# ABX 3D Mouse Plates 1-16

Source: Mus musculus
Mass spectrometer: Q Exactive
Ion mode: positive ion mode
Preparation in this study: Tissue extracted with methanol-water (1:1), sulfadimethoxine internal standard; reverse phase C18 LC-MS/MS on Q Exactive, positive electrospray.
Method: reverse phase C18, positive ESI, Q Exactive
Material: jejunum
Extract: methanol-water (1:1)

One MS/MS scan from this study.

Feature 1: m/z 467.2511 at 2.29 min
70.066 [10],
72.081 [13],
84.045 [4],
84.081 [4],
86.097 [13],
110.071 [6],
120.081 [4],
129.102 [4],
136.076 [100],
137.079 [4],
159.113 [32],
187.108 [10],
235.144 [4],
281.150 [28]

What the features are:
1 (467.2511): Ion C22H35N4O7+, likely [M+H]+ of C22H34N4O7; structure open. Likely class: Polypeptides.
Candidates for C22H34N4O7 [M+H]+, with the chance of each: CC(C)C(NC(=O)C(Cc1ccc(O)cc1)NC(=O)C(NC(=O)C(N)CO)C(C)C)C(=O)O (in silico) 22%; none of these 78%
Annotated peaks: 70.066: C4H8N+; 72.081: C4H10N+; 84.081: C5H10N+; 86.097: C5H12N+; 110.071: C5H8N3+; 120.081: C8H10N+; 136.076: C8H10NO+; 159.113: C7H15N2O2+; 187.108: C8H15N2O3+; 281.150: C14H21N2O4+
